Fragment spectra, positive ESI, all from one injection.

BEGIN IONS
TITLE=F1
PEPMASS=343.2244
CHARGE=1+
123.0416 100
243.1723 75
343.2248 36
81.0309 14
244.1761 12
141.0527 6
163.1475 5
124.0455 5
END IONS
Ion C20H32NaO3+, likely [M+Na]+ of C20H32O3; structure open. Estimated probability 0.97. Retention 461 s.

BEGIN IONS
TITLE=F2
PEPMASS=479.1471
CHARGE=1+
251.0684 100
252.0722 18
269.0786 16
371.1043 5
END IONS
Ion formula C28H24NaO6+; adduct and structure open. Estimated probability 0.99. Retention 357 s.

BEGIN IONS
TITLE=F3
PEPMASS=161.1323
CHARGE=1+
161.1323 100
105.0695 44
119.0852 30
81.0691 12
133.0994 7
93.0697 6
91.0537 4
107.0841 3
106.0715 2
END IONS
Ion formula C12H17+; adduct and structure open. Estimated probability 0.99. Retention 388 s.

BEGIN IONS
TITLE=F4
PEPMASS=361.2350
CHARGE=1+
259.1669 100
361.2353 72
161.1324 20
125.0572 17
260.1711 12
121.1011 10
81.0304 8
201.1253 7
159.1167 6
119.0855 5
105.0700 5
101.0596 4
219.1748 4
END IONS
Ion C20H34NaO4+, likely [M+Na]+ of C20H34O4; structure open. Estimated probability 0.96. Retention 398 s.

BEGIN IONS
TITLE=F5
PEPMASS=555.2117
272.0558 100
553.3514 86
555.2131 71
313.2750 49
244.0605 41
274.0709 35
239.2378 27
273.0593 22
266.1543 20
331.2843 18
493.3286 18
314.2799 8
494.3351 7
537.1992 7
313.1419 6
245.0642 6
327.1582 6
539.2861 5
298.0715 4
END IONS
No annotation. Retention 426 s.

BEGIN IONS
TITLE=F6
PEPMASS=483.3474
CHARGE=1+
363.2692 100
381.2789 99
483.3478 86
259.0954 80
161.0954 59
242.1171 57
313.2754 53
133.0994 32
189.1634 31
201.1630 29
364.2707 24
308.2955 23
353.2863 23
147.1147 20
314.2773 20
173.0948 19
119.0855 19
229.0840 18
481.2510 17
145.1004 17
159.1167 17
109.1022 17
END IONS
Ion formula C31H47O4+; adduct and structure open. Estimated probability 0.99. Retention 437 s.

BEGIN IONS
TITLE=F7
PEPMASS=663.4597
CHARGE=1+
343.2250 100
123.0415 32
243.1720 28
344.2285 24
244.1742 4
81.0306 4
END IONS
Ion formula C40H64NaO6+; adduct and structure open. Estimated probability 0.99. Retention 461 s.

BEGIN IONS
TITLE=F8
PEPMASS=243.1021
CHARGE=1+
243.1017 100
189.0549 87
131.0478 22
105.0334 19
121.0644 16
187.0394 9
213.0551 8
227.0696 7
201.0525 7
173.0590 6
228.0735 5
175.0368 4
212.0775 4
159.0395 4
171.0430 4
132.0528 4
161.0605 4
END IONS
Ion formula C15H15O3+; adduct and structure open. Estimated probability 1.00. Retention 391 s.

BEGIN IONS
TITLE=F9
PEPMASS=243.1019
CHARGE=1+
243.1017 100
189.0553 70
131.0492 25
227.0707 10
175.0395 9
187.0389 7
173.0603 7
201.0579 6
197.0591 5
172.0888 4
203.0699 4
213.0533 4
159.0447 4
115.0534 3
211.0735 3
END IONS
Ion formula C15H15O3+; adduct and structure open. Estimated probability 1.00. Retention 389 s.

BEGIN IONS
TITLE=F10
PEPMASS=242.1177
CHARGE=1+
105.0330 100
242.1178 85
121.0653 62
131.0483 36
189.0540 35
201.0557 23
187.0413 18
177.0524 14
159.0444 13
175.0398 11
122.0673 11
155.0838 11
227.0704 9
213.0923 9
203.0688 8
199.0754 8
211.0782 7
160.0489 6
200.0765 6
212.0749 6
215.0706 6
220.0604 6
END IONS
Ion formula C15H16NO2+; adduct and structure open. Estimated probability 1.00. Retention 393 s.

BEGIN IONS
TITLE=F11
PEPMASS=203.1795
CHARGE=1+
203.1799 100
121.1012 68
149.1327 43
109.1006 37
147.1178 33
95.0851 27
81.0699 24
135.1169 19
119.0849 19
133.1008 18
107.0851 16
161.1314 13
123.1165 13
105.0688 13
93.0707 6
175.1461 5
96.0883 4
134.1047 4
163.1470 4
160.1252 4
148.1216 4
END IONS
Ion formula C15H23+; adduct and structure open. Estimated probability 1.00. Retention 462 s.

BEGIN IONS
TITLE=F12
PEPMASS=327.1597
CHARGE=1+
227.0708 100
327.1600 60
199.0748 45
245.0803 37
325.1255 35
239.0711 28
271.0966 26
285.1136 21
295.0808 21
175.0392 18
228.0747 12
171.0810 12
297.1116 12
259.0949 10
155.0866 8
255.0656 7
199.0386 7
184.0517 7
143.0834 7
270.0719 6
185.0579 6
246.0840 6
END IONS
Ion C20H23O4+, likely [M+H]+ of C20H22O4; structure open. Estimated probability 0.98. Retention 390 s.
Possible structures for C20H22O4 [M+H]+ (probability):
Dentatin, C=CC(C)(C)c1c2c(c(OC)c3ccc(=O)oc13)C=CC(C)(C)O2 0.08
C=CC(C)(C)c1c(OC)c2c(c3ccc(=O)oc13)OC(C)(C)C=C2 0.08
not listed 0.84

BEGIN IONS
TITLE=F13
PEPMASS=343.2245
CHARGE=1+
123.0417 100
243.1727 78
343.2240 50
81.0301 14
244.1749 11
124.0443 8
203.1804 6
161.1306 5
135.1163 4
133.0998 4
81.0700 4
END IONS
Ion C20H32NaO3+, likely [M+Na]+ of C20H32O3; structure open. Class: Prenol lipids. Estimated probability 0.96. Retention 460 s.

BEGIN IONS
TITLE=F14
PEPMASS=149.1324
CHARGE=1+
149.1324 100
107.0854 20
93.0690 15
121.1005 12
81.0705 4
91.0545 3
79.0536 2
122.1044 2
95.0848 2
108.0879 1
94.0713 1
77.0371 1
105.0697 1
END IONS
Ion formula C11H17+; adduct and structure open. Estimated probability 1.00. Retention 413 s.

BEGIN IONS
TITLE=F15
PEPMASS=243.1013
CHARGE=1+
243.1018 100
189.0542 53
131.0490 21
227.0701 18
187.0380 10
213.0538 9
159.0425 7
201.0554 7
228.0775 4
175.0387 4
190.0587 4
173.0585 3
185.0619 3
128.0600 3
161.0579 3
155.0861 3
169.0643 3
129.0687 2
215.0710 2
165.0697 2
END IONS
Ion formula C15H15O3+; adduct and structure open. Class: Coumarins and derivatives. Estimated probability 1.00. Retention 387 s.

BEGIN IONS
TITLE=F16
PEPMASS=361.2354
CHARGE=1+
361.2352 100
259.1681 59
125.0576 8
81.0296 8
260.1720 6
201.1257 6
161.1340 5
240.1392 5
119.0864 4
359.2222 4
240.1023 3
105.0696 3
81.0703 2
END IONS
Ion C20H34NaO4+, likely [M+Na]+ of C20H34O4; structure open. Estimated probability 0.95. Retention 389 s.

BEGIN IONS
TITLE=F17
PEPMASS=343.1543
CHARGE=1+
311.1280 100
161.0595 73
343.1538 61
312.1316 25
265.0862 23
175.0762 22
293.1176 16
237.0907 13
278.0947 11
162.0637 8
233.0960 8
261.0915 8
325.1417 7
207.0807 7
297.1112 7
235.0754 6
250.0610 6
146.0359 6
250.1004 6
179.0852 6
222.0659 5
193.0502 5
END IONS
Ion formula C20H23O5+; adduct and structure open. Estimated probability 1.00. Retention 338 s.

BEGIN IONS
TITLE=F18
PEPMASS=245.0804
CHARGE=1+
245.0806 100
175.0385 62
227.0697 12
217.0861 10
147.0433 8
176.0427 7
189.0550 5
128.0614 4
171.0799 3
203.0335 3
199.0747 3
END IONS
Ion formula C14H13O4+; adduct and structure open. Possibly formed in the source. Estimated probability 1.00. Retention 350 s.

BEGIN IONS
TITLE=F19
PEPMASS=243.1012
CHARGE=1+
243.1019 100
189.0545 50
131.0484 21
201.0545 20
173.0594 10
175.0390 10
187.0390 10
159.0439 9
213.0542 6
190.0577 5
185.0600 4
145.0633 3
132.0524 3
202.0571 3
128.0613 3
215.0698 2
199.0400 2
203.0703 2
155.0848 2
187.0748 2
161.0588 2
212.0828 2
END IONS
Ion formula C15H15O3+; adduct and structure open. Estimated probability 1.00. Retention 359 s.

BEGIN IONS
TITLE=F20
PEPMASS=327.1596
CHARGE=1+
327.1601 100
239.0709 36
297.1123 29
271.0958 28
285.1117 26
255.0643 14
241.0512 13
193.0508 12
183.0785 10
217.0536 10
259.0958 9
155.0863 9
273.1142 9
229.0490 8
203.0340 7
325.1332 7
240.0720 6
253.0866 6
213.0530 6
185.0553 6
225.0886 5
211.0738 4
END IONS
Ion C20H23O4+, likely [M+H]+ of C20H22O4; structure open. Estimated probability 0.96. Retention 454 s.
Possible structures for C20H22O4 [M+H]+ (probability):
Dentatin, C=CC(C)(C)c1c2c(c(OC)c3ccc(=O)oc13)C=CC(C)(C)O2 0.29
C=CC(C)(C)c1c(OC)c2c(c3ccc(=O)oc13)OC(C)(C)C=C2 0.17
not listed 0.54

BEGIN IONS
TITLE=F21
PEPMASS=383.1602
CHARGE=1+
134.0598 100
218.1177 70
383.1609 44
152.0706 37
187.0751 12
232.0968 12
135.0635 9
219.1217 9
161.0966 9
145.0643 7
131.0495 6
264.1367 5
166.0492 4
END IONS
Ion C21H23N2O5+, likely [M+H]+ of C21H22N2O5; structure open. Estimated probability 0.94. Retention 426 s.

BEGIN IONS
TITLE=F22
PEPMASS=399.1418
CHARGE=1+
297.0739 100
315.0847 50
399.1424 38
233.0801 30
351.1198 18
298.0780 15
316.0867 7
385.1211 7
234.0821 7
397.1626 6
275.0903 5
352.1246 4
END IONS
Ion C20H24NaO7+, likely [M+Na]+ of C20H24O7; structure open. Estimated probability 0.96. Retention 384 s.

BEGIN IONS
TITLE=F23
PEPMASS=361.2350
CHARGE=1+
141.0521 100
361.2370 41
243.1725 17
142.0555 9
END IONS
Ion C20H34NaO4+, likely [M+Na]+ of C20H34O4; structure open. Class: Prenol lipids. Estimated probability 0.97. Retention 357 s.

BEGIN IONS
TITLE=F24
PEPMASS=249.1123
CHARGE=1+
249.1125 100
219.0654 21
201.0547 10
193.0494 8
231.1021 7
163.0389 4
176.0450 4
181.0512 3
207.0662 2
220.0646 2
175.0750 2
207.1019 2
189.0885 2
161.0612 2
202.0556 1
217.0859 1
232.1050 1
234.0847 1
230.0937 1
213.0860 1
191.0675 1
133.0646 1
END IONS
Ion C14H17O4+, likely [M+H]+ of C14H16O4; structure open. Estimated probability 0.95. Retention 392 s.
Possible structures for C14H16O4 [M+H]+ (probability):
C=C(C)C1Cc2c(cc(O)c(C(C)=O)c2OC)O1 0.35
1-(5-hydroxy-7-methoxy-2,2-dimethylchromen-8-yl)ethanone, COc1cc(O)c2c(c1C(C)=O)OC(C)(C)C=C2 0.06
not listed 0.59

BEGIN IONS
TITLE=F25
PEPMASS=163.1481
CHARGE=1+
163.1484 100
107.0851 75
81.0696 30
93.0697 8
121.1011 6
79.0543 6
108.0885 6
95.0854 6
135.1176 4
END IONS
Ion formula C12H19+; adduct and structure open. Estimated probability 1.00. Retention 440 s.

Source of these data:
Species: Citrus sinensis
Acquired on: maXis 4G
Preparation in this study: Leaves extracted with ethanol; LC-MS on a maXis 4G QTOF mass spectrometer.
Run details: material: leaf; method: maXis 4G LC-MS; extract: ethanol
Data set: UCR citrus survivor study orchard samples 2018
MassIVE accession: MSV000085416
